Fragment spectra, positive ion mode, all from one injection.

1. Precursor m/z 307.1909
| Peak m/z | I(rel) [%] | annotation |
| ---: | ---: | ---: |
| 307.1899 | 18 | C18H27O4+ precursor |
| 289.1798 | 23 | C18H25O3+ (loss of H2O) |
| 249.1487 | 30 | C15H21O3+ (loss of C3H6O) |
| 191.1070 | 12 | C12H15O2+ |
| 177.0912 | 15 | C11H13O2+ |
| 127.0756 | 26 | C7H11O2+ |
| 107.0498 | 11 | C7H7O+ |
| 95.0495 | 12 | C6H7O+ |
| 93.0706 | 13 | C7H9+ |
| 57.0709 | 100 | C4H9+ |
Call: Composition C18H27O4+; not identified further. Elutes at 228 s.

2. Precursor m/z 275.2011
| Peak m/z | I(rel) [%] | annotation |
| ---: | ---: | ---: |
| 275.2005 | 100 | C18H27O2+ precursor |
| 175.1119 | 30 | C12H15O+ |
| 147.1171 | 29 | C11H15+ |
| 133.1011 | 29 | C10H13+ |
| 119.0859 | 32 | C9H11+ |
| 109.1016 | 16 | C8H13+ |
| 105.0703 | 32 | C8H9+ |
| 95.0859 | 20 | C7H11+ |
| 91.0550 | 18 | C7H7+ |
| 81.0707 | 22 | C6H9+ |
Call: Composition C18H27O2+; not identified further. Class: Fatty Acyls. Elutes at 228 s.

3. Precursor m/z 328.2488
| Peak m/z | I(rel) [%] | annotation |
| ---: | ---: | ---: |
| 275.2007 | 84 | C18H27O2+ (loss of 2 H2O + NH3) |
| 173.1174 | 48 | C9H17O3+ |
| 109.1018 | 61 | C8H13+ |
| 107.0860 | 51 | C8H11+ |
| 105.0704 | 51 | C8H9+ |
| 95.0861 | 72 | C7H11+ |
| 93.0706 | 66 | C7H9+ |
| 81.0706 | 100 | C6H9+ |
| 69.0708 | 54 | C5H9+ |
| 67.0551 | 91 | C5H7+ |
Call: Composition C18H34NO4+; not identified further. Elutes at 228 s.

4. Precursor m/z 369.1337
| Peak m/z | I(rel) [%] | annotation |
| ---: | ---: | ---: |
| 369.1326 | 39 | C21H21O6+ precursor |
| 351.1228 | 14 | C21H19O5+ (loss of H2O) |
| 297.0759 | 3 |  |
| 249.0759 | 100 | C13H13O5+ |
| 231.0650 | 9 | C13H11O4+ |
| 197.0450 | 5 | C9H9O5+ |
| 191.0338 | 3 |  |
| 179.0340 | 9 | C9H7O4+ |
| 163.0754 | 9 | C10H11O2+ |
| 147.0444 | 5 | C9H7O2+ |
Call: C21H21O6+; most likely C21H20O6 as [M+H]+. No structure assigned. Elutes at 228 s.

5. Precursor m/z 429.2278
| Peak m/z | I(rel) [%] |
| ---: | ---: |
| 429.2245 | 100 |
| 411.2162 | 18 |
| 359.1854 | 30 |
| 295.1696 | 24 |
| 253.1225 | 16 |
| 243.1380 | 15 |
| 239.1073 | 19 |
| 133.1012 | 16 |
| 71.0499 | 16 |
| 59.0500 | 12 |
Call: No annotation. Elutes at 229 s.

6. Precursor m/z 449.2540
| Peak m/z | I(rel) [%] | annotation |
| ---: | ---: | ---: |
| 449.2531 | 90 | C25H37O7+ precursor |
| 431.2438 | 100 | C25H35O6+ (loss of H2O) |
| 413.2336 | 46 | C25H33O5+ (loss of 2 H2O) |
| 365.1963 | 27 | C20H29O6+ (loss of C5H8O) |
| 347.1852 | 87 | C20H27O5+ |
| 329.1744 | 32 | C20H25O4+ |
| 275.1275 | 28 | C16H19O4+ |
| 257.1172 | 30 | C16H17O3+ |
| 69.0708 | 35 | C5H9+ |
| 57.0709 | 31 | C4H9+ |
Call: Composition C25H37O7+; not identified further. Elutes at 229 s.

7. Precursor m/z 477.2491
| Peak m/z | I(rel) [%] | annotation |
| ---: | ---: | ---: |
| 477.2475 | 100 | C26H37O8+ precursor |
| 459.2380 | 42 | C26H35O7+ (loss of H2O) |
| 375.1793 | 35 | C21H27O6+ |
| 357.1693 | 20 | C21H25O5+ |
| 105.0704 | 14 | C8H9+ |
| 93.0704 | 15 | C7H9+ |
| 85.0655 | 22 | C5H9O+ |
| 71.0499 | 16 | C4H7O+ |
| 69.0342 | 17 | C4H5O+ |
| 57.0709 | 84 | C4H9+ |
Call: Composition C26H37O8+; not identified further. Elutes at 229 s.

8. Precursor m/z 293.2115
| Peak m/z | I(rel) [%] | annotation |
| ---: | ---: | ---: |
| 293.2110 | 50 | C18H29O3+ precursor |
| 275.2006 | 100 | C18H27O2+ (loss of H2O) |
| 235.1691 | 43 | C15H23O2+ (loss of C3H6O) |
| 219.1385 | 24 | C14H19O2+ (loss of C4H10O) |
| 133.1015 | 23 | C10H13+ |
| 127.0757 | 98 | C7H11O2+ |
| 109.0653 | 25 | C7H9O+ |
| 107.0862 | 32 | C8H11+ |
| 81.0707 | 44 | C6H9+ |
| 57.0709 | 97 | C4H9+ |
Call: Composition C18H29O3+; not identified further. Elutes at 230 s.

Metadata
Organism or sample type: Mallotus paniculatus
MS platform: Q Exactive
Run details: extract: ethyl acetate (100%); material: leaves; method: Q Exactive, reverse phase C18, ESI positive
Data set: sdiv ecometabolomics toydataset
MassIVE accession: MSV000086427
